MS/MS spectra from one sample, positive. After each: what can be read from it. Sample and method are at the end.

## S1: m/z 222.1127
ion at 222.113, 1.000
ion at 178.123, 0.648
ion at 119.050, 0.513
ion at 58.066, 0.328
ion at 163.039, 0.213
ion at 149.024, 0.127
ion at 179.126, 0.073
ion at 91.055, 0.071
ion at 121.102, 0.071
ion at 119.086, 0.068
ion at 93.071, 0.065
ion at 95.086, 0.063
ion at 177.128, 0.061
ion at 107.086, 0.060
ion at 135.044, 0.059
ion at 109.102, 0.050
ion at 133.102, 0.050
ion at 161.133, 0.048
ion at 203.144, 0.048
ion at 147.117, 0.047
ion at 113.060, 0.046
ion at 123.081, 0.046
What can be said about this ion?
Composition C12H16NO3+; not identified further. Estimated probability 1.00. Elutes at 207 s.
Peak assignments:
  58.066 C3H8N+ (C9H8O3 lost)
  91.055 C7H7+ (C5H9NO3 lost)
  93.071 C7H9+ (C5H7NO3 lost)
  95.086 C7H11+ (C5H5NO3 lost)
  107.086 C8H11+ (C4H5NO3 lost)
  109.102 C8H13+ (C4H3NO3 lost)
  113.060 C6H9O2+ (C6H7NO lost)
  119.050 C8H7O+ (C4H9NO2 lost)
  119.086 C9H11+ (C3H5NO3 lost)
  121.102 C9H13+ (C3H3NO3 lost)
  123.081 C8H11O+ (C4H5NO2 lost)
  133.102 C10H13+ (C2H3NO3 lost)
  135.044 C8H7O2+ (C4H9NO lost)
  147.117 C11H15+ (CHNO3 lost)
  149.024 C8H5O3+ (C4H11N lost)
  163.039 C9H7O3+ (C3H9N lost)
  178.123 C11H16NO+ (CO2 lost)
  222.113 C12H16NO3+ (precursor)

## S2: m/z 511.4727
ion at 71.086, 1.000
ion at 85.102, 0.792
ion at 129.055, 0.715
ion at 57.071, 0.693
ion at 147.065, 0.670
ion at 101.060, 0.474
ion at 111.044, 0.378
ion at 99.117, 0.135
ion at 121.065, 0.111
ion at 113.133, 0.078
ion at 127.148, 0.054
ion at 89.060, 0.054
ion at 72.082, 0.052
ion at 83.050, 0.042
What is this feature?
Composition C32H63O4+; not identified further. Class: Fatty Acyls. Estimated probability 0.98. Elutes at 209 s.
Peak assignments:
  57.071 C4H9+
  71.086 C5H11+
  83.050 C5H7O+
  85.102 C6H13+
  99.117 C7H15+
  101.060 C5H9O2+
  111.044 C6H7O2+
  113.133 C8H17+
  121.065 C8H9O+
  127.148 C9H19+
  129.055 C6H9O3+
  147.065 C6H11O4+

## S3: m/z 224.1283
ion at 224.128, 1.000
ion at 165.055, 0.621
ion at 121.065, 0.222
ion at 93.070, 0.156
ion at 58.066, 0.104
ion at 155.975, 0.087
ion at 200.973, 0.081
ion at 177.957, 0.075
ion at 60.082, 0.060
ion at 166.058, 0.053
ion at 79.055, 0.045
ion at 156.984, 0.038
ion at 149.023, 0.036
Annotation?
Composition C12H18NO3+; not identified further. Estimated probability 1.00. Elutes at 210 s.
Peak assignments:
  58.066 C3H8N+ (C9H10O3 lost)
  60.082 C3H10N+ (C9H8O3 lost)
  79.055 C6H7+ (C6H11NO3 lost)
  93.070 C7H9+ (C5H9NO3 lost)
  121.065 C8H9O+ (C4H9NO2 lost)
  165.055 C9H9O3+ (C3H9N lost)
  224.128 C12H18NO3+ (precursor)

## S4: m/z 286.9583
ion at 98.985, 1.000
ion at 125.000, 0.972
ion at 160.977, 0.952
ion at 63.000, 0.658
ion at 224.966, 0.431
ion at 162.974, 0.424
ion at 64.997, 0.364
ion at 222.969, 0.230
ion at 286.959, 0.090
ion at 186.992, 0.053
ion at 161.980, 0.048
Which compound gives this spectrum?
Unassigned. Elutes at 215 s.

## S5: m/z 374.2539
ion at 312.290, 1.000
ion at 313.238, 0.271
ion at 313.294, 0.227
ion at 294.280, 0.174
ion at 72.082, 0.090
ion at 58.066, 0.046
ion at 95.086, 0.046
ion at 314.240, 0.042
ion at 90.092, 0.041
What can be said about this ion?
Not annotated. Elutes at 218 s.

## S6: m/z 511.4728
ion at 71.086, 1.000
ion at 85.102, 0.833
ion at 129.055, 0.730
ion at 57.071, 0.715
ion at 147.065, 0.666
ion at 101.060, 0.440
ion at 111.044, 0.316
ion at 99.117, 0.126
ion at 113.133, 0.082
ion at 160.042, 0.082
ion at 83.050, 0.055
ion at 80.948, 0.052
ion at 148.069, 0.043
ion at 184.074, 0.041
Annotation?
Composition C32H63O4+; not identified further. Class: Fatty Acyls. Estimated probability 0.98. Elutes at 220 s.
Peak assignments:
  57.071 C4H9+
  71.086 C5H11+
  83.050 C5H7O+
  85.102 C6H13+
  99.117 C7H15+
  101.060 C5H9O2+
  111.044 C6H7O2+
  113.133 C8H17+
  129.055 C6H9O3+
  147.065 C6H11O4+

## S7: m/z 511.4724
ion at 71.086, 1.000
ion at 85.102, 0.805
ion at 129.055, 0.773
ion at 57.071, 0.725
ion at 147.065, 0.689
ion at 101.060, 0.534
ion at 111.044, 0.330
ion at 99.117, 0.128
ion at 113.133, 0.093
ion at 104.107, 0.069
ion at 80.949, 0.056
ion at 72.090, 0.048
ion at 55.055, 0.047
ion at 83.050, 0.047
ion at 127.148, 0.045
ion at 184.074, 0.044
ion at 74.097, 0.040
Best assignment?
Composition C32H63O4+; not identified further. Estimated probability 0.98. Elutes at 231 s.
Peak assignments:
  55.055 C4H7+
  57.071 C4H9+
  71.086 C5H11+
  83.050 C5H7O+
  85.102 C6H13+
  99.117 C7H15+
  101.060 C5H9O2+
  111.044 C6H7O2+
  113.133 C8H17+
  127.148 C9H19+
  129.055 C6H9O3+
  147.065 C6H11O4+

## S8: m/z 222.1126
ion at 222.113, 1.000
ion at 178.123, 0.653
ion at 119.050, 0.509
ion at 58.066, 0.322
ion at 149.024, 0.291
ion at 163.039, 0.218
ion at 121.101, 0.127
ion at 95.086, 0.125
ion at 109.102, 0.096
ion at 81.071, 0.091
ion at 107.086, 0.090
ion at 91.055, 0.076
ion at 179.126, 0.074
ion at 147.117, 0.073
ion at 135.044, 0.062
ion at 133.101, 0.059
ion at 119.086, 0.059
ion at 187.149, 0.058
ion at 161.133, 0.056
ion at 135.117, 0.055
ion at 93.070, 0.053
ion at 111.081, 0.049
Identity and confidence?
Composition C12H16NO3+; not identified further. Estimated probability 1.00. Elutes at 233 s.
Peak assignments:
  58.066 C3H8N+ (C9H8O3 lost)
  81.071 C6H9+ (C6H7NO3 lost)
  91.055 C7H7+ (C5H9NO3 lost)
  93.070 C7H9+ (C5H7NO3 lost)
  95.086 C7H11+ (C5H5NO3 lost)
  107.086 C8H11+ (C4H5NO3 lost)
  109.102 C8H13+ (C4H3NO3 lost)
  111.081 C7H11O+ (C5H5NO2 lost)
  119.050 C8H7O+ (C4H9NO2 lost)
  119.086 C9H11+ (C3H5NO3 lost)
  121.101 C9H13+ (C3H3NO3 lost)
  133.101 C10H13+ (C2H3NO3 lost)
  135.044 C8H7O2+ (C4H9NO lost)
  135.117 C10H15+ (C2HNO3 lost)
  147.117 C11H15+ (CHNO3 lost)
  149.024 C8H5O3+ (C4H11N lost)
  163.039 C9H7O3+ (C3H9N lost)
  178.123 C11H16NO+ (CO2 lost)
  222.113 C12H16NO3+ (precursor)

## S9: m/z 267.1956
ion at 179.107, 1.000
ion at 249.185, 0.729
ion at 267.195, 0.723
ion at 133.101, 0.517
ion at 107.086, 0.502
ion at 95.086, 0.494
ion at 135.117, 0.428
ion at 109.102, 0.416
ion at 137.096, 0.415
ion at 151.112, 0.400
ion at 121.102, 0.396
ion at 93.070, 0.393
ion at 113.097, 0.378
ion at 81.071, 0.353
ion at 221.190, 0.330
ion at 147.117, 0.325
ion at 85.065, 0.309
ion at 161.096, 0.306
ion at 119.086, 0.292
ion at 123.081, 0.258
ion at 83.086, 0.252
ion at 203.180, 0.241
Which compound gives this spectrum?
Likely formula C16H26O3 ([M+H]+, ion C16H27O3+). Estimated probability 0.70. Elutes at 242 s.
Peak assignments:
  81.071 C6H9+ (C10H18O3 lost)
  83.086 C6H11+ (C10H16O3 lost)
  85.065 C5H9O+ (C11H18O2 lost)
  93.070 C7H9+ (C9H18O3 lost)
  95.086 C7H11+ (C9H16O3 lost)
  107.086 C8H11+ (C8H16O3 lost)
  109.102 C8H13+ (C8H14O3 lost)
  113.097 C7H13O+ (C9H14O2 lost)
  119.086 C9H11+ (C7H16O3 lost)
  121.102 C9H13+ (C7H14O3 lost)
  123.081 C8H11O+ (C8H16O2 lost)
  133.101 C10H13+ (C6H14O3 lost)
  135.117 C10H15+ (C6H12O3 lost)
  137.096 C9H13O+ (C7H14O2 lost)
  147.117 C11H15+ (C5H12O3 lost)
  151.112 C10H15O+ (C6H12O2 lost)
  179.107 C11H15O2+ (C5H12O lost)
  203.180 C15H23+ (CH2O2 + H2O lost)
  221.190 C15H25O+ (CH2O2 lost)
  249.185 C16H25O2+ (H2O lost)
  267.195 C16H27O3+ (precursor)

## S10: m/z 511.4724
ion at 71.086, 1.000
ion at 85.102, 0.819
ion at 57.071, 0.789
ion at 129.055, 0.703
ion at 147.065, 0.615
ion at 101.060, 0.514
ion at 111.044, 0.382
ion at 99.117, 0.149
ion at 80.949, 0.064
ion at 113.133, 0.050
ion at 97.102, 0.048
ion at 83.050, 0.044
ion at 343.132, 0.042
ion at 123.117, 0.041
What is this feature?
Composition C32H63O4+; not identified further. Estimated probability 0.98. Elutes at 248 s.
Peak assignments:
  57.071 C4H9+
  71.086 C5H11+
  83.050 C5H7O+
  85.102 C6H13+
  97.102 C7H13+
  99.117 C7H15+
  101.060 C5H9O2+
  111.044 C6H7O2+
  113.133 C8H17+
  123.117 C9H15+
  129.055 C6H9O3+
  147.065 C6H11O4+

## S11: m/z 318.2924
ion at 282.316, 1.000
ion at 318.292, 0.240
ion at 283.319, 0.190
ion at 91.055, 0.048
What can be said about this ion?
Composition C19H41ClN+; not identified further. Class: Organonitrogen compounds. Estimated probability 1.00. Elutes at 253 s.
Peak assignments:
  282.316 C19H40N+ (HCl lost)
  318.292 C19H41ClN+ (precursor)

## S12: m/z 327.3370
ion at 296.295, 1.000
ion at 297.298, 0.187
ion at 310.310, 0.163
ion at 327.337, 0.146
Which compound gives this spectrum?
Likely formula C20H42N2O ([M+H]+, ion C20H43N2O+). Estimated probability 0.98. Elutes at 253 s.
Candidates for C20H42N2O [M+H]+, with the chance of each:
  0.29 N-[3-(methylamino)propyl]hexadecanamide, CCCCCCCCCCCCCCCC(=O)NCCCNC
  0.71 none of these
Peak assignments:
  296.295 C19H38NO+ (CH5N lost)
  327.337 C20H43N2O+ (precursor)

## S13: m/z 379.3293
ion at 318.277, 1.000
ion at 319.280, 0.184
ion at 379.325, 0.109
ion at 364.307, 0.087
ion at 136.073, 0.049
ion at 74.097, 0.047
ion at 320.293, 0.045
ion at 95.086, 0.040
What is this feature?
Unknown. Elutes at 256 s.

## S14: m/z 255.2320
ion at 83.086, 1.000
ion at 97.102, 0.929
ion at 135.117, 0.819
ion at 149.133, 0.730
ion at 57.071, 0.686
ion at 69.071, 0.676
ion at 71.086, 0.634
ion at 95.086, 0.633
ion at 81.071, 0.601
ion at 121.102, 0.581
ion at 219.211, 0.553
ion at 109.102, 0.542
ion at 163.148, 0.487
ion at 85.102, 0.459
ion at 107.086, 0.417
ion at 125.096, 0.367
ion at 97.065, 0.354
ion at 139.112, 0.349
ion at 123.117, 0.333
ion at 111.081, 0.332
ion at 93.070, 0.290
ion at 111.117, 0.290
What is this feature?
Composition C16H31O2+; not identified further. Class: Fatty Acyls. Estimated probability 1.00. Elutes at 257 s.
Peak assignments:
  57.071 C4H9+ (C12H22O2 lost)
  69.071 C5H9+ (C11H22O2 lost)
  71.086 C5H11+ (C11H20O2 lost)
  81.071 C6H9+ (C10H22O2 lost)
  83.086 C6H11+ (C10H20O2 lost)
  85.102 C6H13+ (C10H18O2 lost)
  93.070 C7H9+ (C9H22O2 lost)
  95.086 C7H11+ (C9H20O2 lost)
  97.065 C6H9O+ (C10H22O lost)
  97.102 C7H13+ (C9H18O2 lost)
  107.086 C8H11+ (C8H20O2 lost)
  109.102 C8H13+ (C8H18O2 lost)
  111.081 C7H11O+ (C9H20O lost)
  111.117 C8H15+ (C8H16O2 lost)
  121.102 C9H13+ (C7H18O2 lost)
  123.117 C9H15+ (C7H16O2 lost)
  125.096 C8H13O+ (C8H18O lost)
  135.117 C10H15+ (C6H16O2 lost)
  139.112 C9H15O+ (C7H16O lost)
  219.211 C16H27+ (2 H2O lost)

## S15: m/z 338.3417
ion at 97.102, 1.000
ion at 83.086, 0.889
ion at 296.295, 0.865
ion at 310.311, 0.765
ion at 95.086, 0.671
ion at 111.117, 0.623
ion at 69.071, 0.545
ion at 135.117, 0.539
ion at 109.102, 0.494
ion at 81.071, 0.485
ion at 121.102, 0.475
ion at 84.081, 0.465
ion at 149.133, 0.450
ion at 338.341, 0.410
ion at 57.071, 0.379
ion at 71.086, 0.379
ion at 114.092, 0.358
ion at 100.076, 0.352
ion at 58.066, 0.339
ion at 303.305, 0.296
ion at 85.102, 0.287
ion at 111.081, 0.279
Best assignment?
Tentative: FA 22:1 amide (C22H43NO, [M+H]+). Elutes at 258 s.
Peak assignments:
  57.071 C4H9+
  69.071 C5H9+
  71.086 C5H11+
  81.071 C6H9+
  83.086 C6H11+
  85.102 C6H13+
  95.086 C7H11+
  97.102 C7H13+
  100.076 C5H10NO+
  109.102 C8H13+
  111.081 C7H11O+
  111.117 C8H15+
  114.092 C6H12NO+
  121.102 C9H13+
  135.117 C10H15+
  149.133 C11H17+ (C11H27NO lost)
  303.305 C22H39+ (H2O + NH3 lost)
  338.341 C22H44NO+ (precursor)

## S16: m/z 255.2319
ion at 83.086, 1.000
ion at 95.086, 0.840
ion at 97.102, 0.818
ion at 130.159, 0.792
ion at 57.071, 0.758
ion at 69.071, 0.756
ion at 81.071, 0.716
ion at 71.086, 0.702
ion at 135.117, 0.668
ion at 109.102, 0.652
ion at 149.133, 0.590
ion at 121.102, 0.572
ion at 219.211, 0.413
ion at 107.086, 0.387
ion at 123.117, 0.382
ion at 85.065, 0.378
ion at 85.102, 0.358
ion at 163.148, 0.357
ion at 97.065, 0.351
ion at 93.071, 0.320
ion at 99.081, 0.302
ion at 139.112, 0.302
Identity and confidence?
Composition C16H31O2+; not identified further. Estimated probability 1.00. Elutes at 268 s.
Peak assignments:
  57.071 C4H9+ (C12H22O2 lost)
  69.071 C5H9+ (C11H22O2 lost)
  71.086 C5H11+ (C11H20O2 lost)
  81.071 C6H9+ (C10H22O2 lost)
  83.086 C6H11+ (C10H20O2 lost)
  85.065 C5H9O+ (C11H22O lost)
  85.102 C6H13+ (C10H18O2 lost)
  93.071 C7H9+ (C9H22O2 lost)
  95.086 C7H11+ (C9H20O2 lost)
  97.065 C6H9O+ (C10H22O lost)
  97.102 C7H13+ (C9H18O2 lost)
  99.081 C6H11O+ (C10H20O lost)
  107.086 C8H11+ (C8H20O2 lost)
  109.102 C8H13+ (C8H18O2 lost)
  121.102 C9H13+ (C7H18O2 lost)
  123.117 C9H15+ (C7H16O2 lost)
  135.117 C10H15+ (C6H16O2 lost)
  139.112 C9H15O+ (C7H16O lost)
  219.211 C16H27+ (2 H2O lost)

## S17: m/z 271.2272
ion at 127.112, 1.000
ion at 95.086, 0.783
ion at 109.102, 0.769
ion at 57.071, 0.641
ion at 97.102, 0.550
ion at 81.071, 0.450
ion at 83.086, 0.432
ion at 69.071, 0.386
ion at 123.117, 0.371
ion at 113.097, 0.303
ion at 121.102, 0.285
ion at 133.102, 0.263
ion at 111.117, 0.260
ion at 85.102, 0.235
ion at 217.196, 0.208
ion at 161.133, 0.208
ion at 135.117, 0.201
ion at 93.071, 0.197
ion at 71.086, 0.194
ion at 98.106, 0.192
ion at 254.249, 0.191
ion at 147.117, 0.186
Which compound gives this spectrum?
Composition C16H31O3+; not identified further. Estimated probability 1.00. Elutes at 274 s.
Peak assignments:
  57.071 C4H9+
  69.071 C5H9+
  71.086 C5H11+
  81.071 C6H9+ (C10H22O3 lost)
  83.086 C6H11+ (C10H20O3 lost)
  85.102 C6H13+ (C10H18O3 lost)
  93.071 C7H9+ (C9H22O3 lost)
  95.086 C7H11+ (C9H20O3 lost)
  97.102 C7H13+ (C9H18O3 lost)
  109.102 C8H13+ (C8H18O3 lost)
  111.117 C8H15+ (C8H16O3 lost)
  113.097 C7H13O+ (C9H18O2 lost)
  121.102 C9H13+ (C7H18O3 lost)
  123.117 C9H15+ (C7H16O3 lost)
  127.112 C8H15O+ (C8H16O2 lost)
  133.102 C10H13+ (C6H18O3 lost)
  135.117 C10H15+ (C6H16O3 lost)
  147.117 C11H15+ (C5H16O3 lost)
  217.196 C16H25+ (3 H2O lost)

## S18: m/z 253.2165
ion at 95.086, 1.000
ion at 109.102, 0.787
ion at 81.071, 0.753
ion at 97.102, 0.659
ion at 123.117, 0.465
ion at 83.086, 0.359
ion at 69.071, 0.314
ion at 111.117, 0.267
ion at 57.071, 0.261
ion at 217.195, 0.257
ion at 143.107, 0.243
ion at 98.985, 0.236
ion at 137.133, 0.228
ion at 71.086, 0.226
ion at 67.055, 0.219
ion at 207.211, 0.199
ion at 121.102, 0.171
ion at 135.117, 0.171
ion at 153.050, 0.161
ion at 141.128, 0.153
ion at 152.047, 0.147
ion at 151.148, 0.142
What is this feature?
Composition C16H29O2+; not identified further. Class: Fatty Acyls. Estimated probability 1.00. Elutes at 278 s.
Peak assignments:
  57.071 C4H9+ (C12H20O2 lost)
  67.055 C5H7+ (C11H22O2 lost)
  69.071 C5H9+ (C11H20O2 lost)
  71.086 C5H11+ (C11H18O2 lost)
  81.071 C6H9+ (C10H20O2 lost)
  83.086 C6H11+ (C10H18O2 lost)
  95.086 C7H11+ (C9H18O2 lost)
  97.102 C7H13+ (C9H16O2 lost)
  109.102 C8H13+ (C8H16O2 lost)
  111.117 C8H15+ (C8H14O2 lost)
  121.102 C9H13+ (C7H16O2 lost)
  123.117 C9H15+ (C7H14O2 lost)
  135.117 C10H15+ (C6H14O2 lost)
  137.133 C10H17+ (C6H12O2 lost)
  141.128 C9H17O+ (C7H12O lost)
  143.107 C8H15O2+ (C8H14 lost)
  151.148 C11H19+ (C5H10O2 lost)
  207.211 C15H27+ (CH2O2 lost)
  217.195 C16H25+ (2 H2O lost)

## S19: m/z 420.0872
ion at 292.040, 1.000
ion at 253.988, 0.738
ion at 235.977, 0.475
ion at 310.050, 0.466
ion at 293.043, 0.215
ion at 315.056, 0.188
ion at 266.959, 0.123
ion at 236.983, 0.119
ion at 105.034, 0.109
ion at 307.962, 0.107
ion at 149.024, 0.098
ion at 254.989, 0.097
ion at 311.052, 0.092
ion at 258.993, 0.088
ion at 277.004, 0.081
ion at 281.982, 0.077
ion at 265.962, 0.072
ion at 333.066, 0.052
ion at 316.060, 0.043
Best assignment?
No confident match or formula. Elutes at 282 s.

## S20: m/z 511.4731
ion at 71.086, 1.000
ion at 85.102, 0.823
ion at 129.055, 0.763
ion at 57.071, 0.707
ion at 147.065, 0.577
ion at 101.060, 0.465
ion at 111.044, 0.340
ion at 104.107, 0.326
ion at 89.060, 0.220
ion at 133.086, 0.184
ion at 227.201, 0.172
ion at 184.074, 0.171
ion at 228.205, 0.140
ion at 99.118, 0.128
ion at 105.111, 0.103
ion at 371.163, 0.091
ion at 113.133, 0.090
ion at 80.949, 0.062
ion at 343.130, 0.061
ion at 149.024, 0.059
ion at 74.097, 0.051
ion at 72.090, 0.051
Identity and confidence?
Composition C32H63O4+; not identified further. Class: Fatty Acyls. Estimated probability 0.99. Elutes at 290 s.
Peak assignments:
  57.071 C4H9+
  71.086 C5H11+
  85.102 C6H13+
  99.118 C7H15+
  101.060 C5H9O2+
  111.044 C6H7O2+
  113.133 C8H17+
  129.055 C6H9O3+
  147.065 C6H11O4+
  227.201 C14H27O2+

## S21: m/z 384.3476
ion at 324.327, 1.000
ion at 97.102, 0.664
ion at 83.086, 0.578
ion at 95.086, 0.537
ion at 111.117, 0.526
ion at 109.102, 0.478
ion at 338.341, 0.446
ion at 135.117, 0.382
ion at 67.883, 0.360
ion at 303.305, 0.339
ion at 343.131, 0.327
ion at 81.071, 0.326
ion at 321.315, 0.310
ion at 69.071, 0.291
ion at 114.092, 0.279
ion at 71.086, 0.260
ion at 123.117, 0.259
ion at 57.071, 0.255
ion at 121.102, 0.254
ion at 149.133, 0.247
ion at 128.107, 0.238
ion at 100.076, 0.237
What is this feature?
Composition C23H46NO3+; not identified further. Estimated probability 0.99. Elutes at 296 s.
Peak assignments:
  57.071 C4H9+
  69.071 C5H9+
  71.086 C5H11+
  81.071 C6H9+
  83.086 C6H11+
  95.086 C7H11+
  97.102 C7H13+
  100.076 C5H10NO+
  109.102 C8H13+
  111.117 C8H15+
  114.092 C6H12NO+
  121.102 C9H13+
  123.117 C9H15+
  128.107 C7H14NO+
  135.117 C10H15+
  149.133 C11H17+
  303.305 C22H39+ (CH7NO3 lost)
  324.327 C21H42NO+ (C2H4O2 lost)

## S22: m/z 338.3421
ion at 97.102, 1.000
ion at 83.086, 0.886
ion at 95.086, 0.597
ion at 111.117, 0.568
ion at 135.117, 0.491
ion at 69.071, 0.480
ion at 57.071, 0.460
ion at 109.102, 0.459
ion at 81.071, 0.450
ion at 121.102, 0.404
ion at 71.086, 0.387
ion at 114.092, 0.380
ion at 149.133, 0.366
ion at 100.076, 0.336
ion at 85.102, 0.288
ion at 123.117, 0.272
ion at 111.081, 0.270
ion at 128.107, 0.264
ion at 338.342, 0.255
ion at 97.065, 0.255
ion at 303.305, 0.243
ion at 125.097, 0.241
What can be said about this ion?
Composition C22H44NO+; not identified further. Class: Fatty Acyls. Estimated probability 1.00. Elutes at 299 s.
Peak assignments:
  57.071 C4H9+
  69.071 C5H9+
  71.086 C5H11+
  81.071 C6H9+
  83.086 C6H11+
  85.102 C6H13+
  95.086 C7H11+
  97.065 C6H9O+
  97.102 C7H13+
  100.076 C5H10NO+
  109.102 C8H13+
  111.081 C7H11O+
  111.117 C8H15+
  114.092 C6H12NO+
  121.102 C9H13+
  123.117 C9H15+
  125.097 C8H13O+
  128.107 C7H14NO+
  135.117 C10H15+
  149.133 C11H17+ (C11H27NO lost)
  303.305 C22H39+ (H2O + NH3 lost)
  338.342 C22H44NO+ (precursor)

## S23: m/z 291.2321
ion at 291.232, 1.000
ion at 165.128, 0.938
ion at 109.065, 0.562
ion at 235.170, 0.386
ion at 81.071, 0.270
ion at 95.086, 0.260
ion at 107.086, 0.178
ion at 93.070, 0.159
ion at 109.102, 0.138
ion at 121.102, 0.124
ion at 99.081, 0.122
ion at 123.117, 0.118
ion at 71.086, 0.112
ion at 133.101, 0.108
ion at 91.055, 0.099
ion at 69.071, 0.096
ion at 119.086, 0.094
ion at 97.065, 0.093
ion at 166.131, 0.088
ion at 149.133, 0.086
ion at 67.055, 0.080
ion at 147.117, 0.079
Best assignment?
Composition C19H31O2+; not identified further. Estimated probability 1.00. Elutes at 301 s.
Peak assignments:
  67.055 C5H7+
  69.071 C5H9+
  71.086 C5H11+
  81.071 C6H9+
  91.055 C7H7+
  93.070 C7H9+ (C12H22O2 lost)
  95.086 C7H11+ (C12H20O2 lost)
  97.065 C6H9O+ (C13H22O lost)
  99.081 C6H11O+ (C13H20O lost)
  107.086 C8H11+ (C11H20O2 lost)
  109.065 C7H9O+ (C12H22O lost)
  109.102 C8H13+ (C11H18O2 lost)
  119.086 C9H11+ (C10H20O2 lost)
  121.102 C9H13+ (C10H18O2 lost)
  123.117 C9H15+ (C10H16O2 lost)
  133.101 C10H13+ (C9H18O2 lost)
  147.117 C11H15+ (C8H16O2 lost)
  149.133 C11H17+ (C8H14O2 lost)
  165.128 C11H17O+ (C8H14O lost)
  235.170 C15H23O2+ (C4H8 lost)
  291.232 C19H31O2+ (precursor)

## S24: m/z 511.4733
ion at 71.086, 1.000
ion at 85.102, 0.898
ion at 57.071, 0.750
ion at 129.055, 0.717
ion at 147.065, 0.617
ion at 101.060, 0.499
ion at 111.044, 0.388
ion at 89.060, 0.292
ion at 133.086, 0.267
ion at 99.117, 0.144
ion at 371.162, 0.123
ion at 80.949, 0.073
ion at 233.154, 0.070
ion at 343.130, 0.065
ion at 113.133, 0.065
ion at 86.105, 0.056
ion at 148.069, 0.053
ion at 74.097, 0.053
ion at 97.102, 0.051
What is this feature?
Composition C32H63O4+; not identified further. Class: Fatty Acyls. Estimated probability 0.98. Elutes at 302 s.
Peak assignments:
  57.071 C4H9+
  71.086 C5H11+
  85.102 C6H13+
  97.102 C7H13+
  99.117 C7H15+
  101.060 C5H9O2+
  111.044 C6H7O2+
  113.133 C8H17+
  129.055 C6H9O3+
  147.065 C6H11O4+

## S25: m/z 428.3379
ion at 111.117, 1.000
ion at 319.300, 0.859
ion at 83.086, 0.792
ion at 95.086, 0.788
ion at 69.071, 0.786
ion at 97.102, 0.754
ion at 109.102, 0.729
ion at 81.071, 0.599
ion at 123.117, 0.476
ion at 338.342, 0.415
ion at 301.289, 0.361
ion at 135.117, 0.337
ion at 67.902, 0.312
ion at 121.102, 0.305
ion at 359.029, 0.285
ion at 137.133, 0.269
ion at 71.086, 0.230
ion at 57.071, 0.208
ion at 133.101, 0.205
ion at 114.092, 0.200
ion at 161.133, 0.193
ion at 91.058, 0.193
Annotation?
Composition C24H46NO5+; not identified further. Estimated probability 0.98. Elutes at 305 s.
Peak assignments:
  57.071 C4H9+
  69.071 C5H9+
  71.086 C5H11+
  81.071 C6H9+
  83.086 C6H11+
  95.086 C7H11+
  97.102 C7H13+
  109.102 C8H13+
  111.117 C8H15+
  121.102 C9H13+
  123.117 C9H15+
  133.101 C10H13+
  135.117 C10H15+
  137.133 C10H17+
  161.133 C12H17+
  301.289 C22H37+ (C2H9NO5 lost)
  319.300 C22H39O+ (C2H7NO4 lost)
  338.342 C22H44NO+ (C2H2O4 lost)

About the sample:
Acquired on: Q Exactive Plus
Study design: Neuro-2a cells were exposed to the neonicotinoids imidacloprid and acetamiprid at two doses, alongside untreated controls. Non-targeted lipidomics and metabolomics were used to assess changes in cellular profiles.
Run type: pooled QC
Title: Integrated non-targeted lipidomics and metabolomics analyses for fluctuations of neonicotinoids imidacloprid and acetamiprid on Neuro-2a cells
